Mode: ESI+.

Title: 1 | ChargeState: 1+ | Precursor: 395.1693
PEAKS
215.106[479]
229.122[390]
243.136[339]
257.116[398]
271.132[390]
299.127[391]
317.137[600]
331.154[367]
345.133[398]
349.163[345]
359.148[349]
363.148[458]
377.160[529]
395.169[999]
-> C20H27O8+; most likely C20H26O8 as [M+H]+. No structure assigned. It comes off at 401 s.
Candidates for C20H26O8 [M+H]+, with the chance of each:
  6% COC1C2OC(=O)C(C3C4OC4C4(CC(C(C)O)C(=O)O4)C13C)C21OC1(C)C
  6% COC(=O)C(C)C1OC(=O)C=C2C1C(O)C1OC(=O)C3(C)CCC(O)C2(C)C13
  4% CC=C1C(=O)OC2(C)CC3OC(=O)C(COC)C34OC12CCC(C)(O)CC4=O
  3% COC1C2OC(=O)C3C2C(C)(C)OC32C3OC3C3(CC(C(C)O)C(=O)O3)C12C (in silico)
  81% other
Fragment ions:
  395.169: C20H27O8+ precursor
  359.148: C20H23O6+
  349.163: C19H25O6+
  345.133: C19H21O6+
  331.154: C19H23O5+
  317.137: C18H21O5+
  299.127: C18H19O4+
  271.132: C17H19O3+
  257.116: C16H17O3+
  229.122: C15H17O2+
  215.106: C14H15O2+

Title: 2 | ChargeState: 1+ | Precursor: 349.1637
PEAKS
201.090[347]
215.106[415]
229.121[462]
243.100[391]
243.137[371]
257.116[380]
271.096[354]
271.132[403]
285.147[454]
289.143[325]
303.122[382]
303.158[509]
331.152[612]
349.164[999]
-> Ion formula C19H25O6+; adduct and structure open. It comes off at 401 s.
Fragment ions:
  349.164: C19H25O6+ precursor
  331.152: C19H23O5+
  303.158: C18H23O4+
  303.122: C17H19O5+
  289.143: C17H21O4+
  285.147: C18H21O3+
  271.132: C17H19O3+
  271.096: C16H15O4+
  257.116: C16H17O3+
  243.137: C16H19O2+
  243.100: C15H15O3+
  229.121: C15H17O2+
  215.106: C14H15O2+
  201.090: C13H13O2+

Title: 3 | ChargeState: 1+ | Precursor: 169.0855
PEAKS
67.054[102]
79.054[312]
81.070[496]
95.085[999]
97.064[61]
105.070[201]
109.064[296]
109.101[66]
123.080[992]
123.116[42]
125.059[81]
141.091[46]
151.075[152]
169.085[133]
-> Ion formula C9H13O3+; adduct and structure open. It comes off at 400 s.
Fragment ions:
  169.085: C9H13O3+ precursor
  151.075: C9H11O2+
  141.091: C8H13O2+
  125.059: C7H9O2+
  123.080: C8H11O+
  109.064: C7H9O+
  105.070: C8H9+
  97.064: C6H9O+
  95.085: C7H11+
  81.070: C6H9+
  79.054: C6H7+
  67.054: C5H7+

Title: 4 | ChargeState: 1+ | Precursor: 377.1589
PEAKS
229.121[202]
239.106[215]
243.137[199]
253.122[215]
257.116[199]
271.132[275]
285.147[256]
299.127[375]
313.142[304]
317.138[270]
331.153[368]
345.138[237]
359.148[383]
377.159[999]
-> Ion formula C20H25O7+; adduct and structure open. It comes off at 399 s.
Fragment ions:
  377.159: C20H25O7+ precursor
  359.148: C20H23O6+
  331.153: C19H23O5+
  317.138: C18H21O5+
  313.142: C19H21O4+
  299.127: C18H19O4+
  285.147: C18H21O3+
  271.132: C17H19O3+
  257.116: C16H17O3+
  253.122: C17H17O2+
  243.137: C16H19O2+
  239.106: C16H15O2+
  229.121: C15H17O2+

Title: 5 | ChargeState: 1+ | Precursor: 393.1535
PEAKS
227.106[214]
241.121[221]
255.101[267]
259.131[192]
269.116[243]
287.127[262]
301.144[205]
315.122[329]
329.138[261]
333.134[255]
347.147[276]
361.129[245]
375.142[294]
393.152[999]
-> Ion formula C20H25O8+; adduct and structure open. It comes off at 401 s.
Fragment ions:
  393.152: C20H25O8+ precursor
  375.142: C20H23O7+
  361.129: C19H21O7+
  347.147: C19H23O6+
  329.138: C19H21O5+
  315.122: C18H19O5+
  301.144: C18H21O4+
  287.127: C17H19O4+
  269.116: C17H17O3+
  255.101: C16H15O3+
  241.121: C16H17O2+
  227.106: C15H15O2+

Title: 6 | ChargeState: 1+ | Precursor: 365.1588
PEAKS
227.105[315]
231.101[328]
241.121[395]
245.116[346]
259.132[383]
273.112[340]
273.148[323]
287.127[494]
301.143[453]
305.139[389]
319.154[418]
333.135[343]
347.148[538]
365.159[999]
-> Ion formula C19H25O7+; adduct and structure open. It comes off at 399 s.
Fragment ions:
  365.159: C19H25O7+ precursor
  347.148: C19H23O6+
  319.154: C18H23O5+
  305.139: C17H21O5+
  301.143: C18H21O4+
  287.127: C17H19O4+
  273.148: C17H21O3+
  273.112: C16H17O4+
  259.132: C16H19O3+
  245.116: C15H17O3+
  241.121: C16H17O2+
  231.101: C14H15O3+
  227.105: C15H15O2+

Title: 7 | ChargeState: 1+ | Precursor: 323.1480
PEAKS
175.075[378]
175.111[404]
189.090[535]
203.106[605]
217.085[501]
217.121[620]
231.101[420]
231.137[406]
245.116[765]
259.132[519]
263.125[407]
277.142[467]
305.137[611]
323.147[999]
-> C17H23O6+; most likely C17H22O6 as [M+H]+. No structure assigned. It comes off at 402 s.
Fragment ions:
  323.147: C17H23O6+ precursor
  305.137: C17H21O5+
  277.142: C16H21O4+
  259.132: C16H19O3+
  245.116: C15H17O3+
  231.137: C15H19O2+
  231.101: C14H15O3+
  217.121: C14H17O2+
  217.085: C13H13O3+
  203.106: C13H15O2+
  189.090: C12H13O2+
  175.111: C12H15O+
  175.075: C11H11O2+

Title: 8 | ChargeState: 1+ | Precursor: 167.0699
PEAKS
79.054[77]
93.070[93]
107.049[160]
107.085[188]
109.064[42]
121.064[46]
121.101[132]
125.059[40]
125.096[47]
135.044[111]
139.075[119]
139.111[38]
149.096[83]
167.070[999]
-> Ion formula C9H11O3+; adduct and structure open. It comes off at 399 s.
Fragment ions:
  167.070: C9H11O3+ precursor
  139.075: C8H11O2+
  135.044: C8H7O2+
  125.059: C7H9O2+
  121.064: C8H9O+
  109.064: C7H9O+
  107.049: C7H7O+
  93.070: C7H9+
  79.054: C6H7+

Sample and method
Source given for the study: environmental samples
This injection: method: laboratory 16; material: algae extract 15% in marine DOM; extract: PPL solid-phase extraction
Project: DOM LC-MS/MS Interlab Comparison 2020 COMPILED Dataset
